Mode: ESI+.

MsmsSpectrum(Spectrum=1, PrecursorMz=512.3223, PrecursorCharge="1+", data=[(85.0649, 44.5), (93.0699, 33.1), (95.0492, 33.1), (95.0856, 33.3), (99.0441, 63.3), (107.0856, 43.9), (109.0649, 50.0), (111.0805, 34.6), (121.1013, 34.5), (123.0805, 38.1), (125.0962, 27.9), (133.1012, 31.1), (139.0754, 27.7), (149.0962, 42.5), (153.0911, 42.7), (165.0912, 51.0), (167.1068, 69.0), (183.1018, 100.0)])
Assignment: C27H46NO8+; most likely C27H42O8 as [M+NH4]+. No structure assigned. (p = 0.92). Observed at 575 s.
Peak assignments: 85.0649 C5H9O+; 93.0699 C7H9+; 95.0492 C6H7O+; 95.0856 C7H11+; 99.0441 C5H7O2+; 107.0856 C8H11+; 109.0649 C7H9O+; 111.0805 C7H11O+; 183.1018 C10H15O3+

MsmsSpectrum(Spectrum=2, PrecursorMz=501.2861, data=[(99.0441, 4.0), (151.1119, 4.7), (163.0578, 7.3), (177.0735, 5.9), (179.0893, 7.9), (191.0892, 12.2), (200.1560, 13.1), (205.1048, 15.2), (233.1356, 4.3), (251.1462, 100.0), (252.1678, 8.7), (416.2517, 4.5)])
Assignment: Unknown. Observed at 565 s.

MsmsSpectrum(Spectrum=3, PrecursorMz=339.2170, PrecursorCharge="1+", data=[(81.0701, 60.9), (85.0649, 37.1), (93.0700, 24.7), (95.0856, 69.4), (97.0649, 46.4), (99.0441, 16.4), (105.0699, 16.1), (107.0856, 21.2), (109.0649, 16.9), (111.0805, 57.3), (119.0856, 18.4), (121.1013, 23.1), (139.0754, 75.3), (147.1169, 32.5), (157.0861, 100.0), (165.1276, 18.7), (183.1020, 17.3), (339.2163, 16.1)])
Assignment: Ion formula C19H31O5+; adduct and structure open. (p = 1.00). Observed at 567 s.
Peak assignments: 81.0701 C6H9+; 85.0649 C5H9O+; 93.0700 C7H9+; 95.0856 C7H11+; 97.0649 C6H9O+; 99.0441 C5H7O2+; 105.0699 C8H9+; 107.0856 C8H11+; 109.0649 C7H9O+; 111.0805 C7H11O+; 119.0856 C9H11+; 147.1169 C11H15+; 157.0861 C8H13O3+; 165.1276 C11H17O+; 183.1020 C10H15O3+; 339.2163 precursor

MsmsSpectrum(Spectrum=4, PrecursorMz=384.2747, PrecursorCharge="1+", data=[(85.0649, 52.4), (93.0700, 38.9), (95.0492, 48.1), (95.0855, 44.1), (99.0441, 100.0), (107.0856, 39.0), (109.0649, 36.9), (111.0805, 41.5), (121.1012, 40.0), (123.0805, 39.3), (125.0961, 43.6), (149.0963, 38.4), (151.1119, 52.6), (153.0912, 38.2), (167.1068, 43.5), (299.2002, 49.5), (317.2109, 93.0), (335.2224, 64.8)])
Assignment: Ion formula C21H38NO5+; adduct and structure open. (p = 1.00). Observed at 576 s.
Peak assignments: 85.0649 C5H9O+; 93.0700 C7H9+; 95.0492 C6H7O+; 95.0855 C7H11+; 99.0441 C5H7O2+; 107.0856 C8H11+; 109.0649 C7H9O+; 111.0805 C7H11O+; 151.1119 C10H15O+; 299.2002 C20H27O2+; 317.2109 C20H29O3+; 335.2224 C20H31O4+

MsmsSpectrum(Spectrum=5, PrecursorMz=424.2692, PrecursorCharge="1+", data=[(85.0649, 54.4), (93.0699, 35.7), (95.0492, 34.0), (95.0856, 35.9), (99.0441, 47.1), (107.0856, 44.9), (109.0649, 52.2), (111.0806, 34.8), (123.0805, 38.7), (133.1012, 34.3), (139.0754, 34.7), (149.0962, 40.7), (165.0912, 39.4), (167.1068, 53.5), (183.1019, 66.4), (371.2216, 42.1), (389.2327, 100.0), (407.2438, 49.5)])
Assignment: C23H38NO6+; most likely C23H34O6 as [M+NH4]+. No structure assigned. (p = 0.98). Observed at 575 s.
Peak assignments: 85.0649 C5H9O+; 93.0699 C7H9+; 95.0492 C6H7O+; 95.0856 C7H11+; 99.0441 C5H7O2+; 107.0856 C8H11+; 109.0649 C7H9O+; 111.0806 C7H11O+; 183.1019 C10H15O3+; 371.2216 C23H31O4+; 389.2327 C23H33O5+; 407.2438 C23H35O6+

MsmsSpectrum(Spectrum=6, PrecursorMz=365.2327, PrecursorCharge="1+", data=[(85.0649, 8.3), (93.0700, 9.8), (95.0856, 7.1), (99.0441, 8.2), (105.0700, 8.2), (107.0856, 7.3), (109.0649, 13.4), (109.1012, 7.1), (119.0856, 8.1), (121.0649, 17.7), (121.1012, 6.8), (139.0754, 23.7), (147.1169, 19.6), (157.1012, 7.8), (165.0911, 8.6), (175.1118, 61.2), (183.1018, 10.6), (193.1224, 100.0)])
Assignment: Ion formula C21H33O5+; adduct and structure open. (p = 0.99). Observed at 565 s.
Peak assignments: 85.0649 C5H9O+; 93.0700 C7H9+; 95.0856 C7H11+; 99.0441 C5H7O2+; 105.0700 C8H9+; 107.0856 C8H11+; 109.0649 C7H9O+; 109.1012 C8H13+; 119.0856 C9H11+; 147.1169 C11H15+; 157.1012 C12H13+; 175.1118 C12H15O+; 183.1018 C10H15O3+; 193.1224 C12H17O2+

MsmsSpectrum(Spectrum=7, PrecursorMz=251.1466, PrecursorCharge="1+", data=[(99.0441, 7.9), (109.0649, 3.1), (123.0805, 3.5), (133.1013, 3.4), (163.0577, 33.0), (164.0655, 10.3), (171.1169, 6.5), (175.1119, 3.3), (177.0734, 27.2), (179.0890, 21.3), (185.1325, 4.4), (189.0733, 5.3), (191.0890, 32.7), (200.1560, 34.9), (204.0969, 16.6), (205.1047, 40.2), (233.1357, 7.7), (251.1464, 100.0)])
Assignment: Ion formula probably C15H23OS+. (p = 0.87). Observed at 569 s.
Peak assignments: 109.0649 C7H9O+; 163.0577 C10H11S+; 164.0655 C10H12S+•; 171.1169 C13H15+; 175.1119 C12H15O+; 177.0734 C11H13S+; 179.0890 C11H15S+; 185.1325 C14H17+; 189.0733 C12H13S+; 191.0890 C12H15S+; 200.1560 C15H20+•; 204.0969 C13H16S+•; 205.1047 C13H17S+; 233.1357 C15H21S+; 251.1464 precursor

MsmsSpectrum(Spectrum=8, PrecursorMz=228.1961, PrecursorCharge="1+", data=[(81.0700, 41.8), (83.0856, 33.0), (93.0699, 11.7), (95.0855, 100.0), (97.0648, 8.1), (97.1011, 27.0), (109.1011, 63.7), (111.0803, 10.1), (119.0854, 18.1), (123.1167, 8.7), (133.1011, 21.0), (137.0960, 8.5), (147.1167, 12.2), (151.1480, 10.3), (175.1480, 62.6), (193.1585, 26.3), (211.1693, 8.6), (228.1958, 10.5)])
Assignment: Ion formula C13H26NO2+; adduct and structure open. Class: Fatty Acyls. (p = 1.00). Observed at 564 s.
Peak assignments: 81.0700 C6H9+; 83.0856 C6H11+; 93.0699 C7H9+; 95.0855 C7H11+; 97.0648 C6H9O+; 97.1011 C7H13+; 109.1011 C8H13+; 111.0803 C7H11O+; 119.0854 C9H11+; 123.1167 C9H15+; 147.1167 C11H15+; 151.1480 C11H19+; 175.1480 C13H19+; 193.1585 C13H21O+; 211.1693 C13H23O2+; 228.1958 precursor

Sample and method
Source given for the study: environmental samples
Instrument: Q Exactive
Study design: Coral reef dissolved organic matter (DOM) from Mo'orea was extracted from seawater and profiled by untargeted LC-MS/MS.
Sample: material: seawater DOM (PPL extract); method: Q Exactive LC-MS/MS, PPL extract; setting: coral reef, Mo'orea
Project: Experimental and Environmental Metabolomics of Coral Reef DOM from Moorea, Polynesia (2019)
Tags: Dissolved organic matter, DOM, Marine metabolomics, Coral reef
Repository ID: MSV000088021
